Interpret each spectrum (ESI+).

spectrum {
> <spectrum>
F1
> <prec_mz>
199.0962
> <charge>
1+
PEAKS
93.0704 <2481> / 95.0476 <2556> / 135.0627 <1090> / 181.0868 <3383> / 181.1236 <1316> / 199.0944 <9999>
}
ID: C10H15O4+; most likely C10H14O4 as [M+H]+. No structure assigned. Retention time: 61 s.
Annotated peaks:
- 199.0944 C10H15O4+ (precursor)
- 181.0868 C10H13O3+
- 95.0476 C6H7O+
- 93.0704 C7H9+
Chance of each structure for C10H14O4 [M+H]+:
- Annularin B, CCCc1oc(=O)cc(OC)c1CO: 0.19
- 7-(5-oxooxolan-2-yl)oxepan-2-one, O=C1CCCCC(C2CCC(=O)O2)O1: 0.08
- 5-methyl-6-oxo-6-prop-2-enoxyhex-2-enoic acid, C=CCOC(=O)C(C)CC=CC(=O)O: 0.08
- other: 0.65

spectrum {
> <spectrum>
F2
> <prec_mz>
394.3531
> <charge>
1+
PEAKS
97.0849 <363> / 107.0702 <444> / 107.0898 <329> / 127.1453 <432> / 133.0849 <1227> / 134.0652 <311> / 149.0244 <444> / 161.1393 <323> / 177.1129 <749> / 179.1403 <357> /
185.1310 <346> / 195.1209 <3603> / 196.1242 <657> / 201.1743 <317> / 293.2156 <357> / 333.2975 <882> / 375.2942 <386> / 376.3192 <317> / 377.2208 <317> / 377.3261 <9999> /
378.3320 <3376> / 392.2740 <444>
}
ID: C21H48NO5+; most likely C21H44O5 as [M+NH4]+. No structure assigned. Likely class: Organooxygen compounds. Retention time: 409 s.
Annotated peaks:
- 377.3261 C21H45O5+
- 333.2975 C19H41O4+
- 195.1209 C8H19O5+
- 107.0702 C4H11O3+
Chance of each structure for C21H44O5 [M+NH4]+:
- 2-[2-[2-(2-tridecoxyethoxy)ethoxy]ethoxy]ethanol, CCCCCCCCCCCCCOCCOCCOCCOCCO: 0.24
- 2-[2-[2-[2-(11-methyldodecoxy)ethoxy]ethoxy]ethoxy]ethanol, CC(C)CCCCCCCCCCOCCOCCOCCOCCO: 0.10
- CCCCCCCCCC(C)CCOCCOCCOCCOCCO (in silico): 0.03
- other: 0.63

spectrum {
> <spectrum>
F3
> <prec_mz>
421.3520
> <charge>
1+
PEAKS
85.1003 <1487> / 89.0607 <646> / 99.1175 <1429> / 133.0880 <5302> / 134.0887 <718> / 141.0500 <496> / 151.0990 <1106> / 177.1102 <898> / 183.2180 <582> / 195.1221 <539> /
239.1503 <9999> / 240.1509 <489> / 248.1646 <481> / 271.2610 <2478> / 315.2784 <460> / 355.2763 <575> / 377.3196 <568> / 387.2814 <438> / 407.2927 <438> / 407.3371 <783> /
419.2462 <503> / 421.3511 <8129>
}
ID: C23H49O6+; most likely C23H48O6 as [M+H]+. No structure assigned. Likely class: Organooxygen compounds. Retention time: 399 s.
Annotated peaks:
- 421.3511 C23H49O6+ (precursor)
- 407.3371 C22H47O6+
- 271.2610 C17H35O2+
- 239.1503 C10H23O6+
- 195.1221 C8H19O5+
- 99.1175 C7H15+
- 85.1003 C6H13+
Chance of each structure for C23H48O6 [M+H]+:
- 2-[2-[2-[2-(2-tridecoxyethoxy)ethoxy]ethoxy]ethoxy]ethanol, CCCCCCCCCCCCCOCCOCCOCCOCCOCCO: 0.38
- CCCCCCCC(CCCCC)OCCOCCOCCOCCOCCO: 0.06
- CCCCCCCCC(CCCC)OCCOCCOCCOCCOCCO: 0.04
- CCCCCCCCOCCOCCOCCOCCOCCOCCCCC: 0.04
- CCCCCCCOCCOCCOCCOCCOCCOCCCCCC: 0.04
- other: 0.44

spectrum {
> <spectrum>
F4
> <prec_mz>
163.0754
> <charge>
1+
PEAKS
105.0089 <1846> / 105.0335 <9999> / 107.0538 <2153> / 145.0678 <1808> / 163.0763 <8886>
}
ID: Composition C10H11O2+; not identified further. Possibly formed in the source. Retention time: 221 s.
Annotated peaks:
- 163.0763 C10H11O2+ (precursor)
- 105.0335 C7H5O+

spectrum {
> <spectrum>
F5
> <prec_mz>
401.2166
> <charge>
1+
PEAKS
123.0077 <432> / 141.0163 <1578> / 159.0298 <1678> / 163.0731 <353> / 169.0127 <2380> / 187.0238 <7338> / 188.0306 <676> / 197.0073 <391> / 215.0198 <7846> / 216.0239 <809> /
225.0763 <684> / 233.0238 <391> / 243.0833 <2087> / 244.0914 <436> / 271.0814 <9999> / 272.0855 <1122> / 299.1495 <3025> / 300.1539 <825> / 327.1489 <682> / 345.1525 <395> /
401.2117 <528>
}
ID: C20H33O8+; most likely C20H32O8 as [M+H]+. No structure assigned. Likely class: Carboxylic acids and derivatives. Retention time: 377 s.
Annotated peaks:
- 299.1495 C15H23O6+
- 271.0814 C12H15O7+
- 225.0763 C11H13O5+
- 215.0198 C8H7O7+
- 187.0238 C7H7O6+
- 169.0127 C7H5O5+
- 159.0298 C6H7O5+

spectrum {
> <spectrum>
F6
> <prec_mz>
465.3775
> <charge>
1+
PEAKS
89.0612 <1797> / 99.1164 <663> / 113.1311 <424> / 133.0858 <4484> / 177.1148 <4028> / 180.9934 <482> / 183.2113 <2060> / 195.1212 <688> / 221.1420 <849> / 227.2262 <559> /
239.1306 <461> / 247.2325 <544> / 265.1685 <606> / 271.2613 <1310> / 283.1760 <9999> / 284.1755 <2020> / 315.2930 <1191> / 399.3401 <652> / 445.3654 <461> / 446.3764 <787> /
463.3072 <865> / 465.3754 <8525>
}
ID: C25H53O7+; most likely C25H52O7 as [M+H]+. No structure assigned. Retention time: 406 s.
Annotated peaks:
- 465.3754 C25H53O7+ (precursor)
- 315.2930 C19H39O3+
- 283.1760 C12H27O7+
- 271.2613 C17H35O2+
- 195.1212 C8H19O5+
- 183.2113 C13H27+
- 113.1311 C8H17+
- 99.1164 C7H15+
Chance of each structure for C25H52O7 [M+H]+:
- CCCCCCCCCCCCCOCCOCCOCCOCCOCCOCCO: 0.34
- CC(C)CCCCCCCCCCOCCOCCOCCOCCOCCOCCO: 0.13
- other: 0.53

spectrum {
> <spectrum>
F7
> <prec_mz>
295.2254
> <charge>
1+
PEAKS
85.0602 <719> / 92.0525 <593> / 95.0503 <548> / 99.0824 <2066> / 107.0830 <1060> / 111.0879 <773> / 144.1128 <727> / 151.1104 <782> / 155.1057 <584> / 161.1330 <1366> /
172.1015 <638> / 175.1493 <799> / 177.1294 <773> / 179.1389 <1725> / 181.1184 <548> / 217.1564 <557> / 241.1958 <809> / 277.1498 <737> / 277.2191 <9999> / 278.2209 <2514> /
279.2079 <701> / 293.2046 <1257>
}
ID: Composition C18H31O3+; not identified further. Likely class: Fatty Acyls. Retention time: 365 s.
Annotated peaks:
- 277.2191 C18H29O2+
- 241.1958 C18H25+
- 217.1564 C15H21O+
- 177.1294 C12H17O+
- 175.1493 C13H19+
- 161.1330 C12H17+
- 155.1057 C9H15O2+
- 151.1104 C10H15O+
- 95.0503 C6H7O+

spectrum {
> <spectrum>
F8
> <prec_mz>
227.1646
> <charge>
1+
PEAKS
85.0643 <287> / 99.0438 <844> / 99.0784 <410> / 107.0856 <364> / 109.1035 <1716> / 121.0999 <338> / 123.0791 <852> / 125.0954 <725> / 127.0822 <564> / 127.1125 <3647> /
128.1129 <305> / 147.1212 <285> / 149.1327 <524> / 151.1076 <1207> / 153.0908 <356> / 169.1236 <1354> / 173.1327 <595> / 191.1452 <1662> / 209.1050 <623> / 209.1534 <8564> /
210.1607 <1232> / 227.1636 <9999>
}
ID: Composition C13H23O3+; not identified further. Retention time: 179 s.
Annotated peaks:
- 227.1636 C13H23O3+ (precursor)
- 209.1534 C13H21O2+
- 191.1452 C13H19O+
- 173.1327 C13H17+
- 169.1236 C10H17O2+
- 153.0908 C9H13O2+
- 149.1327 C11H17+
- 127.1125 C8H15O+
- 125.0954 C8H13O+
- 123.0791 C8H11O+
- 107.0856 C8H11+
- 99.0438 C5H7O2+

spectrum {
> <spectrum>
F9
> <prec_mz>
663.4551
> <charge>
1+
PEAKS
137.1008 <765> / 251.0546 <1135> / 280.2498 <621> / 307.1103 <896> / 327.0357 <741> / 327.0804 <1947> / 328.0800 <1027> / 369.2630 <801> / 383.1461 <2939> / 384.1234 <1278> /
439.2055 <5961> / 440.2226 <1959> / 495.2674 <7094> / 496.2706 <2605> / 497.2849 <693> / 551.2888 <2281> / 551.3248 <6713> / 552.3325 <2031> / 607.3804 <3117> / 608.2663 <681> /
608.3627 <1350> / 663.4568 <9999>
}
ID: Composition C42H64O4P+; not identified further. Retention time: 520 s.
Annotated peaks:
- 663.4568 C42H64O4P+ (precursor)
- 551.3248 C34H48O4P+
- 497.2849 C30H42O4P+
- 495.2674 C30H40O4P+
- 439.2055 C26H32O4P+
Chance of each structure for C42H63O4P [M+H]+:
- Tris(2,4-di-tert-butylphenyl)phosphate, CC(C)(C)c1ccc(OP(=O)(Oc2ccc(C(C)(C)C)cc2C(C)(C)C)Oc2ccc(C(C)(C)C)cc2C(C)(C)C)c(C(C)(C)C)c1: 0.15
- other: 0.85

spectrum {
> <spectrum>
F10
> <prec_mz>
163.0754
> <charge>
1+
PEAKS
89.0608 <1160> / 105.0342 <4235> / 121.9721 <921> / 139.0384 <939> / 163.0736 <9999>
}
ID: Composition C10H11O2+; not identified further. Possibly formed in the source. Retention time: 218 s.
Annotated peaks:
- 163.0736 C10H11O2+ (precursor)
- 105.0342 C7H5O+

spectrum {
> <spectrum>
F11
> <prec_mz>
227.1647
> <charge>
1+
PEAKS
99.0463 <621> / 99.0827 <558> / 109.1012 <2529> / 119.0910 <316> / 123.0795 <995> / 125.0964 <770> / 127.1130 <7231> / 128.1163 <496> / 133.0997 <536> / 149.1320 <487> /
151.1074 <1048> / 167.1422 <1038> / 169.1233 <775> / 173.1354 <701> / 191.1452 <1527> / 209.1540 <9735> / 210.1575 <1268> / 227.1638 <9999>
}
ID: Composition C13H23O3+; not identified further. Retention time: 178 s.
Annotated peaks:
- 227.1638 C13H23O3+ (precursor)
- 209.1540 C13H21O2+
- 191.1452 C13H19O+
- 169.1233 C10H17O2+
- 167.1422 C11H19O+
- 149.1320 C11H17+
- 133.0997 C10H13+
- 127.1130 C8H15O+
- 125.0964 C8H13O+
- 123.0795 C8H11O+
- 109.1012 C8H13+

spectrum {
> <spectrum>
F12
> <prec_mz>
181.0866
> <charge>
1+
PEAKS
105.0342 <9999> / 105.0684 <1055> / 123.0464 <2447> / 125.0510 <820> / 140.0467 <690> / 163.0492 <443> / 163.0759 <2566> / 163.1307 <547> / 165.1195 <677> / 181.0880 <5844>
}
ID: C10H13O3+; most likely C10H12O3 as [M+H]+. No structure assigned. Retention time: 206 s.
Annotated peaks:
- 181.0880 C10H13O3+ (precursor)
- 163.0759 C10H11O2+
- 105.0684 C8H9+
- 105.0342 C7H5O+
Chance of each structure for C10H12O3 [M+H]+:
- 2-hydroxypropyl benzoate, CC(O)COC(=O)c1ccccc1: 0.11
- 3-hydroxypropyl benzoate, O=C(OCCCO)c1ccccc1: 0.07
- other: 0.82

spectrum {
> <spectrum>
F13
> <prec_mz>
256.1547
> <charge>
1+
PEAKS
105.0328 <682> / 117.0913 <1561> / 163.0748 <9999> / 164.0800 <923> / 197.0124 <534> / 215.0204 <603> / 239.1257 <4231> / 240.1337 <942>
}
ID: C13H22NO4+; most likely C13H18O4 as [M+NH4]+. No structure assigned. Likely class: Benzene and substituted derivatives. Retention time: 247 s.
Annotated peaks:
- 239.1257 C13H19O4+
- 163.0748 C10H11O2+
- 117.0913 C6H13O2+
- 105.0328 C7H5O+

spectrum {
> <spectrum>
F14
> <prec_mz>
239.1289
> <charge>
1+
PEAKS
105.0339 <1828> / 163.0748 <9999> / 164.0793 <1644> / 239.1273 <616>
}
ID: C13H19O4+; most likely C13H18O4 as [M+H]+. No structure assigned. Likely class: Benzene and substituted derivatives. Retention time: 238 s.
Annotated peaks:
- 239.1273 C13H19O4+ (precursor)
- 163.0748 C10H11O2+
- 105.0339 C7H5O+
Chance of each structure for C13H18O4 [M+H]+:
- 1-(2-hydroxypropoxy)propan-2-yl benzoate, CC(O)COCC(C)OC(=O)c1ccccc1: 0.30
- 3-(3-hydroxypropoxy)propyl benzoate, O=C(OCCCOCCCO)c1ccccc1: 0.12
- 2-(2-hydroxypropoxy)propyl benzoate, CC(O)COC(C)COC(=O)c1ccccc1: 0.06
- 1-(1-hydroxypropan-2-yloxy)propan-2-yl benzoate, CC(CO)OCC(C)OC(=O)c1ccccc1: 0.06
- 2-(1-hydroxypropan-2-yloxy)propyl benzoate, CC(CO)OC(C)COC(=O)c1ccccc1: 0.03
- other: 0.43

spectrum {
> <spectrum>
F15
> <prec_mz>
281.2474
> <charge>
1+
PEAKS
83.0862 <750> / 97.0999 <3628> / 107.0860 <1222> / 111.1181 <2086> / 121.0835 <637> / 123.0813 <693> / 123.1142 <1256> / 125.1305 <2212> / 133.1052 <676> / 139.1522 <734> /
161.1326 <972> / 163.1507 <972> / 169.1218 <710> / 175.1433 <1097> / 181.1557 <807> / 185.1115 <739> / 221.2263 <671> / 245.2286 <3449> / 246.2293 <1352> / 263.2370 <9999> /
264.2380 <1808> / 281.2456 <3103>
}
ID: Composition C18H33O2+; not identified further. Retention time: 362 s.
Annotated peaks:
- 281.2456 C18H33O2+ (precursor)
- 263.2370 C18H31O+
- 245.2286 C18H29+
- 221.2263 C16H29+
- 169.1218 C10H17O2+
- 123.0813 C8H11O+
- 111.1181 C8H15+
- 107.0860 C8H11+
- 97.0999 C7H13+
- 83.0862 C6H11+

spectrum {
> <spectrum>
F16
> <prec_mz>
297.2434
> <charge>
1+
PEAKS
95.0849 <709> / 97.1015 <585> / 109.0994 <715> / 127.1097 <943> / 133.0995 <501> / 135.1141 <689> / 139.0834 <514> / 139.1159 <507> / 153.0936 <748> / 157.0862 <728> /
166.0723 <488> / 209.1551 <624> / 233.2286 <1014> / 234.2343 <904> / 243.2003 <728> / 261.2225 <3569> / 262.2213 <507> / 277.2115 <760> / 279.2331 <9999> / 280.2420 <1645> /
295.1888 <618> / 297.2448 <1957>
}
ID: Composition C18H33O3+; not identified further. Retention time: 296 s.
Annotated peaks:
- 297.2448 C18H33O3+ (precursor)
- 279.2331 C18H31O2+
- 261.2225 C18H29O+
- 233.2286 C17H29+
- 209.1551 C13H21O2+
- 157.0862 C8H13O3+
- 133.0995 C10H13+
- 97.1015 C7H13+
- 95.0849 C7H11+

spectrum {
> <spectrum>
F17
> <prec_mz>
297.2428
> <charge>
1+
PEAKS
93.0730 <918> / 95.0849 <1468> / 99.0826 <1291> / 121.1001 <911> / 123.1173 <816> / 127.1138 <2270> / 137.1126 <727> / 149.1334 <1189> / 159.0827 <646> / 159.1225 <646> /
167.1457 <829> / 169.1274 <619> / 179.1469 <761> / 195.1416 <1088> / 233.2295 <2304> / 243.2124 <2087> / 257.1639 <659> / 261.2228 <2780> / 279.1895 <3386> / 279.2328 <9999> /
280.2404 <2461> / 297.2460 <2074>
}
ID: Composition C18H33O3+; not identified further. Retention time: 294 s.
Annotated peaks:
- 297.2460 C18H33O3+ (precursor)
- 279.2328 C18H31O2+
- 261.2228 C18H29O+
- 243.2124 C18H27+
- 149.1334 C11H17+
- 123.1173 C9H15+
- 121.1001 C9H13+
- 95.0849 C7H11+

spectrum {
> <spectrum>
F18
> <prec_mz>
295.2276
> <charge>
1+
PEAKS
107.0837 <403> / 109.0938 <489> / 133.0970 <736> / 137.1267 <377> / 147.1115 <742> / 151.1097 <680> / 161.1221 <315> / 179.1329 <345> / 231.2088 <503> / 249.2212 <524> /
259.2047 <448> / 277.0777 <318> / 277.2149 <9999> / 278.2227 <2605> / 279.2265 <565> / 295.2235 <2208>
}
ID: Composition C18H31O3+; not identified further. Retention time: 367 s.
Annotated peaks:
- 295.2235 C18H31O3+ (precursor)
- 277.2149 C18H29O2+
- 259.2047 C18H27O+
- 249.2212 C17H29O+
- 231.2088 C17H27+

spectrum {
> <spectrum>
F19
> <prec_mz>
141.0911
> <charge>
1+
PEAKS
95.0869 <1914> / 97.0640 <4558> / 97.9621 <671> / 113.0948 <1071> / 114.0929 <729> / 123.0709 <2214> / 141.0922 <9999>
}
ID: Composition C8H13O2+; not identified further. Retention time: 96 s.
Annotated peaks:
- 141.0922 C8H13O2+ (precursor)
- 113.0948 C7H13O+
- 97.0640 C6H9O+
- 95.0869 C7H11+

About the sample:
Organism: Homo sapiens
Instrument: maXis
Run details: material: skin swab; treatment: decomposition of donor body outdoors; clinical group: deceased; extract: 80% methanol; method: reverse phase C18, positive ESI, maXis II
Data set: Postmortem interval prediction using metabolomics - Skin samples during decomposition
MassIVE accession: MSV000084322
